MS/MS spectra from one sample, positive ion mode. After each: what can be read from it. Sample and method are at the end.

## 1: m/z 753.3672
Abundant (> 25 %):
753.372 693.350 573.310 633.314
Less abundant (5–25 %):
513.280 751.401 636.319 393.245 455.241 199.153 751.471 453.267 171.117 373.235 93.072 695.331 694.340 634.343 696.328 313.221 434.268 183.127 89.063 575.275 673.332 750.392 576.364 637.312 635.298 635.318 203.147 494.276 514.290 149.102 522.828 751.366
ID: C41H47F2N8O4+ fits the precursor and fragments; [M+H]+ of C41H46F2N8O4. Structure not assigned. RT = 349 s.
Peak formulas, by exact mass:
  637.312 C37H39F2N6O2+
  693.350 C40H46FN6O4+ loss of CHFN2
  695.331 C40H43F2N5O4+•
  753.372 C41H47F2N8O4+ (precursor)

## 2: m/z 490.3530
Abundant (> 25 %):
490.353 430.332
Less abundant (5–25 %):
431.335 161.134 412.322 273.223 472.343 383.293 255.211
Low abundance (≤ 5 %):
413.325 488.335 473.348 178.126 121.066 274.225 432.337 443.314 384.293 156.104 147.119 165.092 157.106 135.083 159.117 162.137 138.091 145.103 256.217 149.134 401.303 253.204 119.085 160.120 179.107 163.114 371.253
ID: Likely formula C29H47NO5 ([M+H]+, ion C29H48NO5+). (p = 0.93). RT = 253 s.
Ranked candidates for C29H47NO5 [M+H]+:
  CC(=O)OC1CC(CO)CNC12OC1CC3C4CCC5CC(O)CCC5(C)C4CCC3(C)C1C2C (in silico): 15%
  CC(=O)OC1CCC2(C)C(CCC3C2CCC2(C)C3CC3OC4(NCC(CO)CC4O)C(C)C32)C1 (in silico): 3%
  none of these: 82%
Peak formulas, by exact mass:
  255.211 C19H27+
  383.293 C26H39O2+
  412.322 C27H42NO2+ loss of C2H6O3
  430.332 C27H44NO3+ loss of C2H4O2
  443.314 C28H43O4+ loss of CH5NO
  472.343 C29H46NO4+ loss of H2O
  490.353 C29H48NO5+ (precursor)

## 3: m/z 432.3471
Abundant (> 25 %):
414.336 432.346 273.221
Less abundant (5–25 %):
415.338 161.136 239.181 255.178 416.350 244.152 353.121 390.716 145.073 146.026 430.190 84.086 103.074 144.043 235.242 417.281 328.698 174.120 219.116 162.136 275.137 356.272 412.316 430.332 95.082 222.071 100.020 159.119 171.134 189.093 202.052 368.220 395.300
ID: The ion is C27H46NO3+. (p = 0.98). RT = 247 s.
Peak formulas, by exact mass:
  219.116 C17H15+
  235.242 C17H31+
  273.221 C19H29O+
  414.336 C27H44NO2+ loss of H2O
  432.346 C27H46NO3+ (precursor)

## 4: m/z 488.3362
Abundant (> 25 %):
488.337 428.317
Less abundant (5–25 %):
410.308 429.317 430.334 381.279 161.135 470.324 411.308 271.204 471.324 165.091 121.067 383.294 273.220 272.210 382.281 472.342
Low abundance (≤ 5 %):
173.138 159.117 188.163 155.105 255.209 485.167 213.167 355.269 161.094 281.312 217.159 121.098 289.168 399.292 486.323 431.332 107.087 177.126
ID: Likely formula C29H45NO5 ([M+H]+, ion C29H46NO5+). (p = 0.93). RT = 267 s.
Peak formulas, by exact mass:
  159.117 C12H15+
  165.091 C10H13O2+
  177.126 C12H17O+
  188.163 C10H22NO2+
  217.159 C15H21O+
  255.209 C19H27+
  271.204 C19H27O+
  273.220 C19H29O+
  381.279 C26H37O2+
  383.294 C26H39O2+
  411.308 C24H43O5+ loss of C5H3N
  428.317 C27H42NO3+ loss of C2H4O2
  470.324 C29H44NO4+ loss of H2O
  488.337 C29H46NO5+ (precursor)

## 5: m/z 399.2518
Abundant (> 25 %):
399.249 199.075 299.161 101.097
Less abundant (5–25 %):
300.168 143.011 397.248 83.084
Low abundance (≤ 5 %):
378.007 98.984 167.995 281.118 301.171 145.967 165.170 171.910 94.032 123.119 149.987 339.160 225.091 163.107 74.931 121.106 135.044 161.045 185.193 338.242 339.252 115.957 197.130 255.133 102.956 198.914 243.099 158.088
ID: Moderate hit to Tri(butoxyethyl)phosphate, CCCCOCCOP(=O)(OCCOCCCC)OCCOCCCC; C18H39O7P as [M+H]+. The formula is firmer than the structure. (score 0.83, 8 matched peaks). RT = 366 s.
Peak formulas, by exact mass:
  83.084 C6H11+
  98.984 H4O4P+
  101.097 C6H13O+
  243.099 C8H20O6P+
  299.161 C12H28O6P+
  399.249 C18H40O7P+ (precursor)

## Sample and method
Organism or sample type: Homo sapiens
MS platform: maXis impact HD
Material: stool (fecal swab)
Extract: 90% ethanol-water
Method: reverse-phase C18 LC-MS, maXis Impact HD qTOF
Data set: American Gut Phase 1 - Metabolomics
Accession: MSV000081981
